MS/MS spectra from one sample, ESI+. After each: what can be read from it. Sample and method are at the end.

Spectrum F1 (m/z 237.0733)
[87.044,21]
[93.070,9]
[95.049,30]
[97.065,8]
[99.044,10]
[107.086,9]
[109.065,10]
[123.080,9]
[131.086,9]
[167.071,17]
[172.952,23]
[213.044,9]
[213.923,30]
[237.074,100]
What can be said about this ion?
Likely formula C10H14O5 ([M+Na]+, ion C10H14NaO5+). (p = 0.94). Retention time: 79 s.
Assigned peaks: 237.074: C10H14NaO5+ precursor | 167.071: C9H11O3+ loss of CH3NaO2 | 109.065: C7H9O+ | 107.086: C8H11+ | 99.044: C5H7O2+ | 97.065: C6H9O+ | 95.049: C6H7O+ | 93.070: C7H9+ | 87.044: C4H7O2+

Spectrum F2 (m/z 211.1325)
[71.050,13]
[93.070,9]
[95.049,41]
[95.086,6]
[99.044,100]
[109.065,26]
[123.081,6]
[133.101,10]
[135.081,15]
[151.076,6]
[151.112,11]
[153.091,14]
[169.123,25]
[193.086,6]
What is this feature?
Level 3: related to the [M+H-H2O]+ ion of Dihydrojasmonic Acid, CCCCCC1C(=O)CCC1CC(=O)O, with +O (+15.9949 Da). That gives C12H19O3+. Treat the relationship as a lead only. Retention time: 99 s.
Assigned peaks: 169.123: C10H17O2+ loss of C2H2O | 153.091: C9H13O2+ loss of C3H6O | 151.112: C10H15O+ loss of C2H4O2 | 151.076: C9H11O2+ loss of C3H8O | 109.065: C7H9O+ | 99.044: C5H7O2+ | 95.086: C7H11+ | 95.049: C6H7O+ | 93.070: C7H9+ | 71.050: C4H7O+

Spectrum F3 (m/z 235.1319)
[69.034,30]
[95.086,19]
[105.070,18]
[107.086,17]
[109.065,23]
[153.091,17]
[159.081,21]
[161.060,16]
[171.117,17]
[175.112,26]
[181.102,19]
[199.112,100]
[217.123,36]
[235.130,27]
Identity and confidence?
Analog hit: Rupestonic acid | C=C(C(=O)O)C1CCC(C)C2CC(=O)C(C)=C2C1 | [M+H]+ | delta -14.0157 | -CH2. So [M+H]+ of C14H18O3. The link is tentative. Retention time: 126 s.
Assigned peaks: 235.130: C14H19O3+ precursor | 217.123: C14H17O2+ loss of H2O | 199.112: C14H15O+ loss of 2 H2O | 181.102: C14H13+ loss of 3 H2O | 175.112: C12H15O+ loss of C2H4O2 | 171.117: C13H15+ loss of CH2O2 + H2O | 161.060: C10H9O2+ loss of C4H10O | 159.081: C11H11O+ loss of C3H8O2 | 153.091: C9H13O2+ loss of C5H6O | 109.065: C7H9O+ | 107.086: C8H11+ | 105.070: C8H9+ | 95.086: C7H11+ | 69.034: C4H5O+

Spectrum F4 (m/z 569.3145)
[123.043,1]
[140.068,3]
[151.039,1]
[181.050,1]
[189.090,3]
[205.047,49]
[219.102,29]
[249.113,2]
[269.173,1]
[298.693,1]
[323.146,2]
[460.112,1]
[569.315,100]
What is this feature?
dodecaethylene glycol, OCCOCCOCCOCCOCCOCCOCCOCCOCCOCCOCCOCCO; C24H50O13, [M+Na]+. No standard was run. Likely class: Organooxygen compounds. Another ion of the same compound would help confirm this. (p = 0.90). Retention time: 144 s.
Assigned peaks: 569.315: C24H50NaO13+ precursor | 249.113: C14H17O4+ | 219.102: C13H15O3+ | 189.090: C12H13O2+

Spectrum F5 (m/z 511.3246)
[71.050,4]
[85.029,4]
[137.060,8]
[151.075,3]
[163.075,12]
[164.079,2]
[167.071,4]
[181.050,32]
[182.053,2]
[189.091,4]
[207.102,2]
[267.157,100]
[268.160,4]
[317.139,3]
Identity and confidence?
Ion formula C26H48NaO8+; adduct and structure open. (p = 0.98). Retention time: 153 s.
Assigned peaks: 267.157: C13H24NaO4+ | 189.091: C12H13O2+ | 181.050: C9H9O4+ | 163.075: C10H11O2+ | 137.060: C8H9O2+ | 85.029: C4H5O2+ | 71.050: C4H7O+

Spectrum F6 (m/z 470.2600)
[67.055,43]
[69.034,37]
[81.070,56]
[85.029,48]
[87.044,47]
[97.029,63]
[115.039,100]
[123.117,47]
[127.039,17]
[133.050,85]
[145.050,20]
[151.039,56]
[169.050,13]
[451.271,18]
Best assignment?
Likely formula C20H36O11 ([M+NH4]+, ion C20H40NO11+). (p = 0.92). Retention time: 155 s.
Assigned peaks: 169.050: C8H9O4+ | 151.039: C8H7O3+ | 145.050: C6H9O4+ | 133.050: C5H9O4+ | 127.039: C6H7O3+ | 123.117: C9H15+ | 115.039: C5H7O3+ | 97.029: C5H5O2+ | 87.044: C4H7O2+ | 85.029: C4H5O2+ | 81.070: C6H9+ | 69.034: C4H5O+ | 67.055: C5H7+

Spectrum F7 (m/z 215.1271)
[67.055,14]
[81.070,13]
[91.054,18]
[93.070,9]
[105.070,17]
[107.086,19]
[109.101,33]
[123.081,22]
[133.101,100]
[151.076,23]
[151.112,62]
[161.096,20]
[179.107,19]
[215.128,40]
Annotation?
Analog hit: Dodecanedioic acid | O=C(O)CCCCCCCCCCC(=O)O | [M+H]+ | delta -16.0313 | -CH4. Formula C11H18O4, [M+H]+. The link is tentative. Retention time: 161 s.
Assigned peaks: 215.128: C11H19O4+ precursor | 179.107: C11H15O2+ loss of 2 H2O | 161.096: C11H13O+ loss of 3 H2O | 151.112: C10H15O+ loss of CH2O2 + H2O | 109.101: C8H13+ | 107.086: C8H11+ | 105.070: C8H9+ | 93.070: C7H9+ | 91.054: C7H7+ | 81.070: C6H9+ | 67.055: C5H7+

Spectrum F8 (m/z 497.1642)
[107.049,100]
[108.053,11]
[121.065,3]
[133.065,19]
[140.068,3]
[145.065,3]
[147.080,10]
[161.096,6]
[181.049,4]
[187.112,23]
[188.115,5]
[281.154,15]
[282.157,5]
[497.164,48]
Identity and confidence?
Likely formula C21H30O12 ([M+Na]+, ion C21H30NaO12+). (p = 0.96). Retention time: 166 s.
Assigned peaks: 497.164: C21H30NaO12+ precursor | 281.154: C19H21O2+ | 187.112: C13H15O+ | 161.096: C11H13O+ | 147.080: C10H11O+ | 133.065: C9H9O+ | 107.049: C7H7O+

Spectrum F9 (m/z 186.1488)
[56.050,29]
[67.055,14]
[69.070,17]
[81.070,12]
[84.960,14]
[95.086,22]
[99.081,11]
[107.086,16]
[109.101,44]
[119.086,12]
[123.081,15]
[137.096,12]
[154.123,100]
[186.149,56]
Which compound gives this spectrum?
Likely formula C10H19NO2 ([M+H]+, ion C10H20NO2+). (p = 0.91). Retention time: 170 s.
Assigned peaks: 186.149: C10H20NO2+ precursor | 154.123: C9H16NO+ loss of CH4O | 137.096: C9H13O+ loss of CH7NO | 119.086: C9H11+ loss of CH9NO2 | 109.101: C8H13+ loss of C2H7NO2 | 107.086: C8H11+ loss of C2H9NO2 | 99.081: C6H11O+ loss of C4H9NO | 95.086: C7H11+ loss of C3H9NO2 | 81.070: C6H9+ | 69.070: C5H9+ | 67.055: C5H7+ | 56.050: C3H6N+

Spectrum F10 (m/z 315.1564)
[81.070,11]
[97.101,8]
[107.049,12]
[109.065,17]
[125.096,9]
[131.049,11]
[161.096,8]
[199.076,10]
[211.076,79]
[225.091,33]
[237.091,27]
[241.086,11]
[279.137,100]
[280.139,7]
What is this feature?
Ion formula C17H24NaO4+; adduct and structure open. Another ion of the same compound would help confirm this. (p = 0.96). Retention time: 185 s.
Assigned peaks: 161.096: C11H13O+ | 131.049: C9H7O+ | 109.065: C7H9O+ | 107.049: C7H7O+ | 97.101: C7H13+ | 81.070: C6H9+

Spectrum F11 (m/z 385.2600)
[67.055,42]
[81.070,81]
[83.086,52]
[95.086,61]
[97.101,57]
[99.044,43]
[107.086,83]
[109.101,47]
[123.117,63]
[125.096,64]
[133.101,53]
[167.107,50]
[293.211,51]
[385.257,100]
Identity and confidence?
Tentative composition C21H37O6+. (p = 0.81). Retention time: 254 s.
Assigned peaks: 385.257: C21H37O6+ precursor | 293.211: C18H29O3+ loss of C3H8O3 | 167.107: C10H15O2+ | 123.117: C9H15+ | 109.101: C8H13+ | 107.086: C8H11+ | 99.044: C5H7O2+ | 97.101: C7H13+ | 95.086: C7H11+ | 83.086: C6H11+ | 81.070: C6H9+ | 67.055: C5H7+

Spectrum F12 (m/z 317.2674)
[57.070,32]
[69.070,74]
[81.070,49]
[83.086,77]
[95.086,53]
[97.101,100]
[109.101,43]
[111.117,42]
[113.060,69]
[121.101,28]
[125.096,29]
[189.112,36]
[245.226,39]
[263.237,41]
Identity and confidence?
Likely formula C18H36O4 ([M+H]+, ion C18H37O4+). Likely class: Fatty Acyls. (p = 0.97). Retention time: 280 s.
Assigned peaks: 263.237: C18H31O+ loss of 3 H2O | 245.226: C18H29+ loss of H8O4 | 189.112: C9H17O4+ | 113.060: C6H9O2+ | 111.117: C8H15+ | 109.101: C8H13+ | 97.101: C7H13+ | 95.086: C7H11+ | 83.086: C6H11+ | 81.070: C6H9+ | 69.070: C5H9+ | 57.070: C4H9+

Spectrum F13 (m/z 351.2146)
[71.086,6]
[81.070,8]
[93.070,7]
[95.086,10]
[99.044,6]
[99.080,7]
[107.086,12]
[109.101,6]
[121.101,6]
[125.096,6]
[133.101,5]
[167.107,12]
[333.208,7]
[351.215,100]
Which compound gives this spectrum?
Ion formula C18H32NaO5+; adduct and structure open. Another ion of the same compound would help confirm this. (p = 0.94). Retention time: 280 s.
Assigned peaks: 351.215: C18H32NaO5+ precursor | 167.107: C10H15O2+ | 109.101: C8H13+ | 107.086: C8H11+ | 99.080: C6H11O+ | 99.044: C5H7O2+ | 95.086: C7H11+ | 93.070: C7H9+ | 81.070: C6H9+ | 71.086: C5H11+

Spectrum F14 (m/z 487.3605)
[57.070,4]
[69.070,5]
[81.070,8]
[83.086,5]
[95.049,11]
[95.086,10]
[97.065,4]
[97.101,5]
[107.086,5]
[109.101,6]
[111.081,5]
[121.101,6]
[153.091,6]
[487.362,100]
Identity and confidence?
Likely formula C25H52O7 ([M+Na]+, ion C25H52NaO7+). Likely class: Organooxygen compounds. Another ion of the same compound would help confirm this. (p = 0.91). Retention time: 330 s.
Assigned peaks: 487.362: C25H52NaO7+ precursor | 153.091: C9H13O2+ | 111.081: C7H11O+ | 109.101: C8H13+ | 107.086: C8H11+ | 97.101: C7H13+ | 97.065: C6H9O+ | 95.086: C7H11+ | 95.049: C6H7O+ | 83.086: C6H11+ | 81.070: C6H9+ | 69.070: C5H9+ | 57.070: C4H9+

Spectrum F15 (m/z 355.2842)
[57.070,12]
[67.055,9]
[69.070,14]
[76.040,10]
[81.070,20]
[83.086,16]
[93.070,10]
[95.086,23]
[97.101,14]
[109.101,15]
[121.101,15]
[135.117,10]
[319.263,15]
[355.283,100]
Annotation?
Ion formula C21H39O4+; adduct and structure open. (p = 1.00). Retention time: 330 s.
Structure candidates for C21H40O5 [M+H-H2O]+, most likely first: 11-hydroxyhenicosanedioic acid, O=C(O)CCCCCCCCCC(O)CCCCCCCCCC(=O)O: 0.11 | none of these: 0.89
Assigned peaks: 355.283: C21H39O4+ precursor | 319.263: C21H35O2+ loss of 2 H2O | 135.117: C10H15+ | 109.101: C8H13+ | 97.101: C7H13+ | 95.086: C7H11+ | 93.070: C7H9+ | 83.086: C6H11+ | 81.070: C6H9+ | 69.070: C5H9+ | 67.055: C5H7+ | 57.070: C4H9+

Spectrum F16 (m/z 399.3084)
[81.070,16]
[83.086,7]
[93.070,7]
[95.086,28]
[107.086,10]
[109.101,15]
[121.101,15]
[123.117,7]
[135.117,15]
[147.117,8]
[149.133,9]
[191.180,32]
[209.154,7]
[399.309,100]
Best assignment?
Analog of MG 16:1; mass difference +70.0419, +C4H6O. Ion C23H43O5+, neutral C23H42O5. The link is tentative. Retention time: 332 s.
Assigned peaks: 399.309: C23H43O5+ precursor | 209.154: C13H21O2+ | 149.133: C11H17+ | 147.117: C11H15+ | 135.117: C10H15+ | 123.117: C9H15+ | 109.101: C8H13+ | 107.086: C8H11+ | 95.086: C7H11+ | 93.070: C7H9+ | 83.086: C6H11+ | 81.070: C6H9+

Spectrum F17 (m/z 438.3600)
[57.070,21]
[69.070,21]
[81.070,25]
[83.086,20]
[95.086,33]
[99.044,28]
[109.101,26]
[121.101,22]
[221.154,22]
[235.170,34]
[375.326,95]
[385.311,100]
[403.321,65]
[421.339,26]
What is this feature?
Likely formula C26H44O4 ([M+NH4]+, ion C26H48NO4+). (p = 0.97). Retention time: 345 s.
Assigned peaks: 403.321: C26H43O3+ loss of H2O + NH3 | 385.311: C26H41O2+ loss of 2 H2O + NH3 | 375.326: C25H43O2+ loss of CH5NO2 | 235.170: C15H23O2+ | 221.154: C14H21O2+ | 109.101: C8H13+ | 99.044: C5H7O2+ | 95.086: C7H11+ | 83.086: C6H11+ | 81.070: C6H9+ | 69.070: C5H9+ | 57.070: C4H9+

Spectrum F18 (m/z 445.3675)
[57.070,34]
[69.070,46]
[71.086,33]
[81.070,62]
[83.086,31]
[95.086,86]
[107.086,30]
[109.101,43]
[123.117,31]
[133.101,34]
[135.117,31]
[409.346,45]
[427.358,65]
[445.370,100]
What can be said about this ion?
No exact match. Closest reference: cholestan-6-oxo-3,5-diol (LMST01010126), CC(C)CCCC(C)C1CCC2C3CC(=O)C4(O)CC(O)CCC4(C)C3CCC12C ([M+H]+ 419.3520), shifted by +26.0157 (+C2H2). Ion C29H49O3+, neutral C29H48O3. The link is tentative. Retention time: 361 s.
Assigned peaks: 445.370: C29H49O3+ precursor | 427.358: C29H47O2+ loss of H2O | 409.346: C29H45O+ loss of 2 H2O | 135.117: C10H15+ | 123.117: C9H15+ | 109.101: C8H13+ | 107.086: C8H11+ | 95.086: C7H11+ | 83.086: C6H11+ | 81.070: C6H9+ | 71.086: C5H11+ | 69.070: C5H9+ | 57.070: C4H9+

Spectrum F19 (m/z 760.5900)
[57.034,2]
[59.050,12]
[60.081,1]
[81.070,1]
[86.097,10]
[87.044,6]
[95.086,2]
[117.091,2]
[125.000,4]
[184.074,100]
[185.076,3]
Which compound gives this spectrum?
Ion formula C42H83NO8P+; adduct and structure open. Likely class: Glycerophospholipids. (p = 0.96). Retention time: 436 s.
Assigned peaks: 184.074: C5H15NO4P+ | 87.044: C4H7O2+ | 86.097: C5H12N+ | 59.050: C3H7O+

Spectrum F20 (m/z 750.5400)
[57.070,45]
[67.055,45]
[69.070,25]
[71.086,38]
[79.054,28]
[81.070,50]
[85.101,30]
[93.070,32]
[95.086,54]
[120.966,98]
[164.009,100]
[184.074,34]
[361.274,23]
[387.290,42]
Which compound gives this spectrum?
Ion formula C41H78NNaO7P+; adduct and structure open. Likely class: Glycerophospholipids. Another ion of the same compound would help confirm this. (p = 0.98). Retention time: 462 s.
Assigned peaks: 387.290: C25H39O3+ | 361.274: C23H37O3+ | 164.009: C2H8NNaO4P+ | 95.086: C7H11+ | 93.070: C7H9+ | 85.101: C6H13+ | 81.070: C6H9+ | 79.054: C6H7+ | 71.086: C5H11+ | 69.070: C5H9+ | 67.055: C5H7+ | 57.070: C4H9+

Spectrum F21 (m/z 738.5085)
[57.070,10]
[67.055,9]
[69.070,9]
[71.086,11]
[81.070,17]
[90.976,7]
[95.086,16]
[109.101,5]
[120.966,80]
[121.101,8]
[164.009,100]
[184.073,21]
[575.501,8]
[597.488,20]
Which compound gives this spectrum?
Ion formula C39H74NNaO8P+; adduct and structure open. Likely class: Glycerophospholipids. (p = 0.91). Retention time: 463 s.
Assigned peaks: 164.009: C2H8NNaO4P+ | 109.101: C8H13+ | 95.086: C7H11+ | 81.070: C6H9+ | 71.086: C5H11+ | 69.070: C5H9+ | 67.055: C5H7+ | 57.070: C4H9+

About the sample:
Sample origin: Homo sapiens
MS platform: Q Exactive
Material: arm skin
Extract: ethanol-water (9:1)
Method: C18 positive ESI, Q Exactive
Clinical group: healthy
Data set: Amerindians UrbanizationGradient
Keywords: feces, urine, skin, urban
